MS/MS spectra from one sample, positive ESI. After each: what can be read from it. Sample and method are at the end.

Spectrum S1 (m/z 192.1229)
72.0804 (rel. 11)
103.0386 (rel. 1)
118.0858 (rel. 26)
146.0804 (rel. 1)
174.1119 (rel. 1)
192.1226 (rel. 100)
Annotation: Composition C8H18NO4+; not identified further. Likely class: Carboxylic acids and derivatives. Confidence 1.00. Eluted at 39 s.
Peak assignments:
  72.0804 C4H10N+ (loss of C4H8O4)
  103.0386 C4H7O3+ (loss of C4H11NO)
  118.0858 C5H12NO2+ (loss of C3H6O2)
  174.1119 C8H16NO3+ (loss of H2O)
  192.1226 precursor

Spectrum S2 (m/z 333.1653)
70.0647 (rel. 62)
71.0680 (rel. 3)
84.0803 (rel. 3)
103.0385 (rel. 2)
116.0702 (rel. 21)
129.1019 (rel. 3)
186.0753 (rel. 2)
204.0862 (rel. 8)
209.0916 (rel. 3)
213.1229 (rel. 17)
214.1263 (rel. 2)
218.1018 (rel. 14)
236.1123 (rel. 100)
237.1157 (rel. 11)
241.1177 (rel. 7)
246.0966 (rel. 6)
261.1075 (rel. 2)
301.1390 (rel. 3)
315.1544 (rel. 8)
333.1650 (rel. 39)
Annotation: Likely formula C14H24N2O7 ([M+H]+, ion C14H25N2O7+). Confidence 0.90. Eluted at 57 s.
Peak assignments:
  70.0647 C4H8N+
  116.0702 C5H10NO2+
  204.0862 C8H14NO5+ (loss of C6H11NO2)
  213.1229 C10H17N2O3+ (loss of C4H8O4)
  218.1018 C9H16NO5+ (loss of C5H9NO2)
  236.1123 C9H18NO6+ (loss of C5H7NO)
  241.1177 C11H17N2O4+ (loss of C3H8O3)
  246.0966 C10H16NO6+ (loss of C4H9NO)
  315.1544 C14H23N2O6+ (loss of H2O)
  333.1650 precursor

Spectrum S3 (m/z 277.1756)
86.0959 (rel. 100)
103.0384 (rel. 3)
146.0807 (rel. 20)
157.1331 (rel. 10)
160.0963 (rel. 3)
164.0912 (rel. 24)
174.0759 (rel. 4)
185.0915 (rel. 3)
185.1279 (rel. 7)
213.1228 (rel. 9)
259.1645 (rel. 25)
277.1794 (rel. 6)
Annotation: Likely formula C12H24N2O5 ([M+H]+, ion C12H25N2O5+). Likely class: Carboxylic acids and derivatives. Confidence 0.99. Eluted at 65 s.
Candidates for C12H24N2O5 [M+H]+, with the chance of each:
  CCC(C)C(N)C(=O)NC(C)C(=O)OCC(O)CO (in silico), p=0.05
  CC(C)CC(N)C(=O)NC(C)C(=O)OCC(O)CO (in silico), p=0.05
  none of these, p=0.90
Peak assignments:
  86.0959 C5H12N+ (loss of C7H13NO5)
  146.0807 C6H12NO3+ (loss of C6H13NO2)
  157.1331 C8H17N2O+ (loss of C4H8O4)
  164.0912 C6H14NO4+ (loss of C6H11NO)
  185.1279 C9H17N2O2+ (loss of C3H8O3)
  213.1228 C10H17N2O3+ (loss of C2H8O2)
  259.1645 C12H23N2O4+ (loss of H2O)

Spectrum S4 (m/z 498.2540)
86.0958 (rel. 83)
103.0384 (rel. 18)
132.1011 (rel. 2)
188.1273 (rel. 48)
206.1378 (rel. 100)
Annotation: Formula only (level 4): ion C21H40NO12+; adduct uncertain. Eluted at 62 s.
Peak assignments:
  103.0384 C4H7O3+
  188.1273 C9H18NO3+
  206.1378 C9H20NO4+

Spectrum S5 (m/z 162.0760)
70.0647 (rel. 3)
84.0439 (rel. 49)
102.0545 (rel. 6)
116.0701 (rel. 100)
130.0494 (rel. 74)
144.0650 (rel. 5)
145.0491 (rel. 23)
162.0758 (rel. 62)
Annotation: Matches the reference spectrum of Glutamic acid gamma methyl ester. Formula C6H11NO4, ion [M+H]+, structure COC(=O)CCC(N)C(=O)O. Eluted at 41 s.
Peak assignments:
  84.0439 C4H6NO+ (loss of C2H6O3)
  102.0545 C4H8NO2+ (piece *CCC(N)C(=O)O)
  116.0701 C5H10NO2+ (loss of CH2O2)
  130.0494 C5H8NO3+ (loss of CH4O)
  144.0650 C6H10NO3+ (loss of H2O)
  145.0491 C6H9O4+ (loss of NH3)
  162.0758 precursor

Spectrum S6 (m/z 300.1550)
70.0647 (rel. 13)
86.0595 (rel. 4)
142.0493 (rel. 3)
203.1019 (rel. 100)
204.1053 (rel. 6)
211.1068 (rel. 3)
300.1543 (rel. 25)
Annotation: Likely formula C13H21N3O5 ([M+H]+, ion C13H22N3O5+). Likely class: Carboxylic acids and derivatives. Confidence 1.00. Eluted at 51 s.
Candidates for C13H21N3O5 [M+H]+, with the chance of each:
  CC(NC(=O)C1CC(O)CN1C(=O)C1CCCN1)C(=O)O (in silico), p=0.21
  none of these, p=0.79
Peak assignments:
  70.0647 C4H8N+
  86.0595 C4H8NO+
  203.1019 C8H15N2O4+ (loss of C5H7NO)
  300.1543 precursor

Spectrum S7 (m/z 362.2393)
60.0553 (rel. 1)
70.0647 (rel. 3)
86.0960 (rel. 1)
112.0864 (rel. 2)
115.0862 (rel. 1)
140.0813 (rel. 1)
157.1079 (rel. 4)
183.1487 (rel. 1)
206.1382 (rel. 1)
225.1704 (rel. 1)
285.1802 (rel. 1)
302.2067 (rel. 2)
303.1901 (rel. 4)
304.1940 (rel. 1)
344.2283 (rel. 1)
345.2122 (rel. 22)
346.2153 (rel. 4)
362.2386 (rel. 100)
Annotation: Likely formula C15H31N5O5 ([M+H]+, ion C15H32N5O5+). Likely class: Carboxylic acids and derivatives. Confidence 0.96. Eluted at 56 s.
Peak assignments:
  70.0647 C4H8N+
  112.0864 C5H10N3+
  140.0813 C6H10N3O+
  157.1079 C6H13N4O+
  183.1487 C10H19N2O+ (loss of C5H13N3O4)
  206.1382 C9H20NO4+ (loss of C6H12N4O)
  225.1704 C11H21N4O+ (loss of C4H11NO4)
  302.2067 C14H28N3O4+ (loss of CH4N2O)
  303.1901 C14H27N2O5+ (loss of CH5N3)
  345.2122 C15H29N4O5+ (loss of NH3)
  362.2386 precursor

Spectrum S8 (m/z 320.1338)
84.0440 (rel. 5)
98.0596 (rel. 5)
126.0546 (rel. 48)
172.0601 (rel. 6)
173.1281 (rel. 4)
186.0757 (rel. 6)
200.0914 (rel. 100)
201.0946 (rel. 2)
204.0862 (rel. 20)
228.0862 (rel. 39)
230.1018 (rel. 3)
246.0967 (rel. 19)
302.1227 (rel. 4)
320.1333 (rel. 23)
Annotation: Composition C13H22NO8+; not identified further. Confidence 0.97. Eluted at 71 s.
Peak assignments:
  84.0440 C4H6NO+
  98.0596 C5H8NO+
  126.0546 C6H8NO2+ (loss of C7H14O6)
  172.0601 C7H10NO4+ (loss of C6H12O4)
  186.0757 C8H12NO4+ (loss of C5H10O4)
  200.0914 C9H14NO4+ (loss of C4H8O4)
  204.0862 C8H14NO5+ (loss of C5H8O3)
  228.0862 C10H14NO5+ (loss of C3H8O3)
  246.0967 C10H16NO6+ (loss of C3H6O2)
  320.1333 precursor

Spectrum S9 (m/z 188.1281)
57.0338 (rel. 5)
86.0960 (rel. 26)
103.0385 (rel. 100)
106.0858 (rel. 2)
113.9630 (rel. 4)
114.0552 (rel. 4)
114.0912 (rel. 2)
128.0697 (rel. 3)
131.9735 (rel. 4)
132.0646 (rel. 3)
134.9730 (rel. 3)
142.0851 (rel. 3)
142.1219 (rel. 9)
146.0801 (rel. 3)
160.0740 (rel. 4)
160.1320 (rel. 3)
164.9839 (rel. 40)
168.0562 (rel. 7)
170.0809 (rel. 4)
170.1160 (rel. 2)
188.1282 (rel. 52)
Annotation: Composition C9H18NO3+; not identified further. Confidence 0.97. Eluted at 70 s.
Peak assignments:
  57.0338 C3H5O+ (loss of C6H13NO2)
  86.0960 C5H12N+ (loss of C4H6O3)
  103.0385 C4H7O3+ (loss of C5H11N)
  114.0552 C5H8NO2+ (loss of C4H10O)
  142.1219 C8H16NO+ (loss of CH2O2)
  188.1282 precursor

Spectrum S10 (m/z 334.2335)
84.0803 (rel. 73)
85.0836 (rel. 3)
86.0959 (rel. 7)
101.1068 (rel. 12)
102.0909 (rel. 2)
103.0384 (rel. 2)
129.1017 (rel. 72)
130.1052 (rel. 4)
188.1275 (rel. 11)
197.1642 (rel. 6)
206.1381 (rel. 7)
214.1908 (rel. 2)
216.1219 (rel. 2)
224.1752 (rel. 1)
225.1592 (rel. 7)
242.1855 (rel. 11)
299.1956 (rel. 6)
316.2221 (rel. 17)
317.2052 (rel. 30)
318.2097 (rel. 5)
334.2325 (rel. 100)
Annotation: Likely formula C15H31N3O5 ([M+H]+, ion C15H32N3O5+). Likely class: Carboxylic acids and derivatives. Confidence 1.00. Eluted at 52 s.
Peak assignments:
  84.0803 C5H10N+
  86.0959 C5H12N+
  101.1068 C5H13N2+
  129.1017 C6H13N2O+
  188.1275 C9H18NO3+ (loss of C6H14N2O2)
  197.1642 C11H21N2O+ (loss of C4H11NO4)
  206.1381 C9H20NO4+ (loss of C6H12N2O)
  225.1592 C12H21N2O2+ (loss of C3H11NO3)
  242.1855 C12H24N3O2+ (loss of C3H8O3)
  299.1956 C15H27N2O4+ (loss of H2O + NH3)
  316.2221 C15H30N3O4+ (loss of H2O)
  317.2052 C15H29N2O5+ (loss of NH3)
  334.2325 precursor

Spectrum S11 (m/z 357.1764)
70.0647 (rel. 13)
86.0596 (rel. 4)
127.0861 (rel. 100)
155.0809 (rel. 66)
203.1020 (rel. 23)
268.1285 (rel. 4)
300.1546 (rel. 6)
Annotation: Likely formula C15H24N4O6 ([M+H]+, ion C15H25N4O6+). Confidence 1.00. Eluted at 56 s.
Peak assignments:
  70.0647 C4H8N+
  127.0861 C6H11N2O+
  155.0809 C7H11N2O2+
  203.1020 C8H15N2O4+ (loss of C7H10N2O2)
  300.1546 C13H22N3O5+ (loss of C2H3NO)

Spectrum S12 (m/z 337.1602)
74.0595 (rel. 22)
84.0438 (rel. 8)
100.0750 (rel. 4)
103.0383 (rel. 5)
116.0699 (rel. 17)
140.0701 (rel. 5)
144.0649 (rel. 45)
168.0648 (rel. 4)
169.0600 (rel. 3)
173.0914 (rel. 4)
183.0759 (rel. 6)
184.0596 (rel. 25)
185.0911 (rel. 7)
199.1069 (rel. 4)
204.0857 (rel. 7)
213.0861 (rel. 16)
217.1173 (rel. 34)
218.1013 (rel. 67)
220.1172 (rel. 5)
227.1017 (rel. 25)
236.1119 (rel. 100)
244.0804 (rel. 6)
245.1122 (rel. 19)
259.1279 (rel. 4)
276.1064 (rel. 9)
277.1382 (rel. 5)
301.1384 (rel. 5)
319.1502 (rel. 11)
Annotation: Likely formula C13H24N2O8 ([M+H]+, ion C13H25N2O8+). Likely class: Carboxylic acids and derivatives. Confidence 0.99. Eluted at 54 s.
Candidates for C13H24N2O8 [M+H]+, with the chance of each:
  COC(=O)CCC(NC(=O)C(N)C(C)O)C(=O)OCC(O)CO (in silico), p=0.16
  none of these, p=0.84
Peak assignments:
  74.0595 C3H8NO+
  84.0438 C4H6NO+
  100.0750 C5H10NO+
  103.0383 C4H7O3+
  116.0699 C5H10NO2+
  140.0701 C7H10NO2+ (loss of C6H15NO6)
  144.0649 C6H10NO3+ (loss of C7H15NO5)
  168.0648 C8H10NO3+ (loss of C5H15NO5)
  183.0759 C8H11N2O3+ (loss of C5H14O5)
  184.0596 C8H10NO4+ (loss of C5H15NO4)
  185.0911 C8H13N2O3+ (loss of C5H12O5)
  199.1069 C9H15N2O3+ (loss of C4H10O5)
  204.0857 C8H14NO5+ (loss of C5H11NO3)
  217.1173 C9H17N2O4+ (loss of C4H8O4)
  218.1013 C9H16NO5+ (loss of C4H9NO3)
  220.1172 C9H18NO5+ (loss of C4H7NO3)
  227.1017 C10H15N2O4+ (loss of C3H10O4)
  236.1119 C9H18NO6+ (loss of C4H7NO2)
  244.0804 C10H14NO6+ (loss of C3H11NO2)
  245.1122 C10H17N2O5+ (loss of C3H8O3)
  259.1279 C11H19N2O5+ (loss of C2H6O3)
  276.1064 C11H18NO7+ (loss of C2H7NO)
  277.1382 C11H21N2O6+ (loss of C2H4O2)
  301.1384 C13H21N2O6+ (loss of 2 H2O)

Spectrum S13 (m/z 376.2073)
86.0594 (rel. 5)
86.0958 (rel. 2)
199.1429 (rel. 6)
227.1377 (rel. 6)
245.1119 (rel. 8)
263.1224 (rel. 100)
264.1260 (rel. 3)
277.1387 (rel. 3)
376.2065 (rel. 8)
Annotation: Likely formula C16H29N3O7 ([M+H]+, ion C16H30N3O7+). Likely class: Carboxylic acids and derivatives. Confidence 0.98. Eluted at 62 s.
Peak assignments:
  86.0594 C4H8NO+
  199.1429 C10H19N2O2+ (loss of C6H11NO5)
  227.1377 C11H19N2O3+ (loss of C5H11NO4)
  245.1119 C10H17N2O5+ (loss of C6H13NO2)
  263.1224 C10H19N2O6+ (loss of C6H11NO)
  376.2065 precursor

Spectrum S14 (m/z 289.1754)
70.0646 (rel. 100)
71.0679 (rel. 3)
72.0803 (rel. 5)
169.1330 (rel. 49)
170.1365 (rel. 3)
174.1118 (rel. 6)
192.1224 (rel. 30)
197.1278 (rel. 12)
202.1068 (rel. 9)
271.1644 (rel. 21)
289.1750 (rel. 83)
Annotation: Likely formula C13H24N2O5 ([M+H]+, ion C13H25N2O5+). Likely class: Carboxylic acids and derivatives. Confidence 0.99. Eluted at 61 s.
Candidates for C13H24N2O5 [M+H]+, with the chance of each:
  CC(C)C(NC(=O)C1CCCN1)C(=O)OCC(O)CO (in silico), p=0.22
  none of these, p=0.78
Peak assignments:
  70.0646 C4H8N+
  72.0803 C4H10N+
  169.1330 C9H17N2O+ (loss of C4H8O4)
  174.1118 C8H16NO3+ (loss of C5H9NO2)
  192.1224 C8H18NO4+ (loss of C5H7NO)
  197.1278 C10H17N2O2+ (loss of C3H8O3)
  202.1068 C9H16NO4+ (loss of C4H9NO)
  271.1644 C13H23N2O4+ (loss of H2O)
  289.1750 precursor

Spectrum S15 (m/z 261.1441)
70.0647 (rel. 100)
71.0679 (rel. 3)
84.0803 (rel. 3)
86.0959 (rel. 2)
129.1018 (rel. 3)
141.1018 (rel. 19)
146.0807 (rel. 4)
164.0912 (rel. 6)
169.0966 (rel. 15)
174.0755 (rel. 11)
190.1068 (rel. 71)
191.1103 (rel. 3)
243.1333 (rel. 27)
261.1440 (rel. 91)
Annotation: Likely formula C11H20N2O5 ([M+H]+, ion C11H21N2O5+). Likely class: Carboxylic acids and derivatives. Confidence 0.99. Eluted at 49 s.
Candidates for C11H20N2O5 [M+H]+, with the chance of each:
  CC(NC(=O)C1CCCN1)C(=O)OCC(O)CO (in silico), p=0.09
  CC(N)C(=O)N1CCCC1C(=O)OCC(O)CO (in silico), p=0.03
  none of these, p=0.88
Peak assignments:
  70.0647 C4H8N+ (loss of C7H13NO5)
  141.1018 C7H13N2O+ (loss of C4H8O4)
  146.0807 C6H12NO3+ (loss of C5H9NO2)
  164.0912 C6H14NO4+ (loss of C5H7NO)
  169.0966 C8H13N2O2+ (loss of C3H8O3)
  174.0755 C7H12NO4+ (loss of C4H9NO)
  190.1068 C8H16NO4+ (loss of C3H5NO)
  243.1333 C11H19N2O4+ (loss of H2O)
  261.1440 precursor

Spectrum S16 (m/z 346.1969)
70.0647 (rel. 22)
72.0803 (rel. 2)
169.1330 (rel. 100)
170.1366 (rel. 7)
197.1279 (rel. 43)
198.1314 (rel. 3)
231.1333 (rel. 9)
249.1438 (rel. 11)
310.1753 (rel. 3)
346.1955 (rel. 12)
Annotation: Likely formula C15H27N3O6 ([M+H]+, ion C15H28N3O6+). Likely class: Carboxylic acids and derivatives. Confidence 1.00. Eluted at 53 s.
Candidates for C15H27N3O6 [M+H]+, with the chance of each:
  CC(C)C(NC(=O)C1CCCN1)C(=O)NCC(=O)OCC(O)CO (in silico), p=0.12
  none of these, p=0.88
Peak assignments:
  70.0647 C4H8N+
  169.1330 C9H17N2O+ (loss of C6H11NO5)
  197.1279 C10H17N2O2+ (loss of C5H11NO4)
  231.1333 C10H19N2O4+ (loss of C5H9NO2)
  249.1438 C10H21N2O5+ (loss of C5H7NO)
  346.1955 precursor

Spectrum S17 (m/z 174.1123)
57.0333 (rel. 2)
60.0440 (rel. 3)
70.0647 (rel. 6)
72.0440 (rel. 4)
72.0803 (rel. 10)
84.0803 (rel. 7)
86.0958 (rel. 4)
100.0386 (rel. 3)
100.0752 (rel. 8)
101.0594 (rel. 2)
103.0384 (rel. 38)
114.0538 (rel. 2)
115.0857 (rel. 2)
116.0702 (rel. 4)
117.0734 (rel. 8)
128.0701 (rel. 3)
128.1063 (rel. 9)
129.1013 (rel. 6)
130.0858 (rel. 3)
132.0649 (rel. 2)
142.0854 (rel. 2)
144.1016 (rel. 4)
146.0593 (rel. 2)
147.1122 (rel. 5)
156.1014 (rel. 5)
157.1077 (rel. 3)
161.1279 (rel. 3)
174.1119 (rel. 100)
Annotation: Likely formula C8H15NO3 ([M+H]+, ion C8H16NO3+). Confidence 0.84. Eluted at 50 s.
Peak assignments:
  57.0333 C3H5O+ (loss of C5H11NO2)
  60.0440 C2H6NO+ (loss of C6H10O2)
  70.0647 C4H8N+ (loss of C4H8O3)
  72.0440 C3H6NO+ (loss of C5H10O2)
  72.0803 C4H10N+ (loss of C4H6O3)
  84.0803 C5H10N+ (loss of C3H6O3)
  86.0958 C5H12N+ (loss of C3H4O3)
  100.0386 C4H6NO2+ (loss of C4H10O)
  100.0752 C5H10NO+ (loss of C3H6O2)
  101.0594 C5H9O2+ (loss of C3H7NO)
  103.0384 C4H7O3+ (loss of C4H9N)
  114.0538 C5H8NO2+ (loss of C3H8O)
  116.0702 C5H10NO2+ (loss of C3H6O)
  128.0701 C6H10NO2+ (loss of C2H6O)
  128.1063 C7H14NO+ (loss of CH2O2)
  130.0858 C6H12NO2+ (loss of C2H4O)
  132.0649 C5H10NO3+ (loss of C3H6)
  142.0854 C7H12NO2+ (loss of CH4O)
  144.1016 C7H14NO2+ (loss of CH2O)
  156.1014 C8H14NO2+ (loss of H2O)
  174.1119 precursor

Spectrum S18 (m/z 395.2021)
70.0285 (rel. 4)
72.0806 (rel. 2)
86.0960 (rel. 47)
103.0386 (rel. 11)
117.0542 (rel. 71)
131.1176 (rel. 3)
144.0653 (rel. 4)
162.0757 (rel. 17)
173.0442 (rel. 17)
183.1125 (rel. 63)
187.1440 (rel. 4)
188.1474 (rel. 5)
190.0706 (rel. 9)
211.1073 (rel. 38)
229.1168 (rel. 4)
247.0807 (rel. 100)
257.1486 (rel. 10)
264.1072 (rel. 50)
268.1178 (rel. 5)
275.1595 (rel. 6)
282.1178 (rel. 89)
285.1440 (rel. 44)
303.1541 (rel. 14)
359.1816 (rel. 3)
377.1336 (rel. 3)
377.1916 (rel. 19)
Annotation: Likely formula C16H30N2O9 ([M+H]+, ion C16H31N2O9+). Likely class: Carboxylic acids and derivatives. Confidence 0.99. Eluted at 66 s.
Candidates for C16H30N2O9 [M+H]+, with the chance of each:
  CC(C)CC(N)C(=O)NC(CC(=O)OCC(O)CO)C(=O)OCC(O)CO (in silico), p=0.13
  CCC(C)C(N)C(=O)NC(CC(=O)OCC(O)CO)C(=O)OCC(O)CO (in silico), p=0.03
  none of these, p=0.84
Peak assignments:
  86.0960 C5H12N+
  103.0386 C4H7O3+
  117.0542 C5H9O3+
  144.0653 C6H10NO3+
  162.0757 C6H12NO4+
  173.0442 C7H9O5+
  183.1125 C9H15N2O2+
  190.0706 C7H12NO5+
  211.1073 C10H15N2O3+ (loss of C6H16O6)
  229.1168 C10H17N2O4+ (loss of C6H14O5)
  247.0807 C10H15O7+ (loss of C6H16N2O2)
  257.1486 C12H21N2O4+ (loss of C4H10O5)
  264.1072 C10H18NO7+ (loss of C6H13NO2)
  268.1178 C13H18NO5+ (loss of C3H13NO4)
  275.1595 C12H23N2O5+ (loss of C4H8O4)
  282.1178 C10H20NO8+ (loss of C6H11NO)
  285.1440 C13H21N2O5+ (loss of C3H10O4)
  303.1541 C13H23N2O6+ (loss of C3H8O3)
  377.1916 C16H29N2O8+ (loss of H2O)

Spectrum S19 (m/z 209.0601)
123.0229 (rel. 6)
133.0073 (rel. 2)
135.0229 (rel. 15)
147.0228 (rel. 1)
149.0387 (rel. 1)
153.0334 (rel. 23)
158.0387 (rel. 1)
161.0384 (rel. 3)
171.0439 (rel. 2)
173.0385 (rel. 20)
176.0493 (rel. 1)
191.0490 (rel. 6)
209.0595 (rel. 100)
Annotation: The ion is best explained as C14H9O2+. Eluted at 43 s.
Peak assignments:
  171.0439 C11H7O2+ (loss of C3H2)
  209.0595 precursor

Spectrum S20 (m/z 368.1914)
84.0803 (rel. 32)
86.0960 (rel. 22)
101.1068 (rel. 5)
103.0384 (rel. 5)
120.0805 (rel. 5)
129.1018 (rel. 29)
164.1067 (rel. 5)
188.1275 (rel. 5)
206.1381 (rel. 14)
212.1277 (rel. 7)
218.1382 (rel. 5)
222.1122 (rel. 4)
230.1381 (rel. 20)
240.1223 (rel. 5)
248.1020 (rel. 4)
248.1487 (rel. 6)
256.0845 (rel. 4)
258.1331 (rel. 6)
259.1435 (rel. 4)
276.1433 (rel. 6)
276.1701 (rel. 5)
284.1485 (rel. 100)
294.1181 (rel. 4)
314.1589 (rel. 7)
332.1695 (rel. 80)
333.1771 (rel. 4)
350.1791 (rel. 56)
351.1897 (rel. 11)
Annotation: Likely formula C15H29NO9 ([M+H]+, ion C15H30NO9+). Confidence 0.82. Eluted at 67 s.
Peak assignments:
  84.0803 C5H10N+
  86.0960 C5H12N+
  103.0384 C4H7O3+
  120.0805 C8H10N+
  164.1067 C10H14NO+
  188.1275 C9H18NO3+ (loss of C6H12O6)
  206.1381 C9H20NO4+ (loss of C6H10O5)
  218.1382 C10H20NO4+ (loss of C5H10O5)
  230.1381 C11H20NO4+ (loss of C4H10O5)
  240.1223 C12H18NO4+ (loss of C3H12O5)
  248.1487 C11H22NO5+ (loss of C4H8O4)
  258.1331 C12H20NO5+ (loss of C3H10O4)
  276.1433 C12H22NO6+ (loss of C3H8O3)
  284.1485 C14H22NO5+ (loss of CH8O4)
  314.1589 C15H24NO6+ (loss of 3 H2O)
  332.1695 C15H26NO7+ (loss of 2 H2O)
  350.1791 C15H28NO8+ (loss of H2O)

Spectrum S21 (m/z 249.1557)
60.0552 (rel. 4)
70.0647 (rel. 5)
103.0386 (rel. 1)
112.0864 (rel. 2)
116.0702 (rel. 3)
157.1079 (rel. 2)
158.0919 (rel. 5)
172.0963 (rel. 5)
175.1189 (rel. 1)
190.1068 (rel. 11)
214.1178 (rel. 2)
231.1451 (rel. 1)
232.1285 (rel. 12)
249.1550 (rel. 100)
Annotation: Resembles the [M+H]+ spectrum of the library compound (CCCOC(=O)C(N)CCCN=C(N)N, m/z 217.1659); the precursor differs by +O2. (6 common, 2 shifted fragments) That gives C9H20N4O4 ([M+H]+). Probably two more oxygens; the site is not known. Treat the relationship as a lead only. Eluted at 36 s.
Peak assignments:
  70.0647 C4H8N+ (loss of C5H13N3O4)
  112.0864 C5H10N3+ (loss of C4H11NO4)
  116.0702 C5H10NO2+ (loss of C4H11N3O2)
  157.1079 C6H13N4O+ (loss of C3H8O3)
  158.0919 C6H12N3O2+ (loss of C3H9NO2)
  190.1068 C8H16NO4+ (loss of CH5N3)
  232.1285 C9H18N3O4+ (loss of NH3)
  249.1550 precursor

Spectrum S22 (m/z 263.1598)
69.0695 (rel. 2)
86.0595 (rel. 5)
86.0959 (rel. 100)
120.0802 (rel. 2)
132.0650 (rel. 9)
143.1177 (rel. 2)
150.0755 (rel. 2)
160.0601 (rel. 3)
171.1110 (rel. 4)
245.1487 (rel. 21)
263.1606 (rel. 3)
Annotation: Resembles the [M+H]+ spectrum of Leu-Glu (CC(C)CC(N)C(=O)NC(CCC(=O)O)C(=O)O, m/z 261.1445); the precursor differs by +H2. (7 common, 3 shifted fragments) That gives C11H22N2O5 ([M+H]+). The scaffold is a hypothesis. Eluted at 57 s.
Peak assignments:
  69.0695 C5H9+ (loss of C6H14N2O5)
  86.0595 C4H8NO+ (loss of C7H15NO4)
  86.0959 C5H12N+ (loss of C6H11NO5)
  132.0650 C5H10NO3+ (loss of C6H13NO2)
  143.1177 C7H15N2O+ (loss of C4H8O4)
  150.0755 C5H12NO4+ (loss of C6H11NO)
  245.1487 C11H21N2O4+ (loss of H2O)
  263.1606 precursor

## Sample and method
Source given for the study: environmental samples
Acquired on: LTQ Orbitrap Elite
Material: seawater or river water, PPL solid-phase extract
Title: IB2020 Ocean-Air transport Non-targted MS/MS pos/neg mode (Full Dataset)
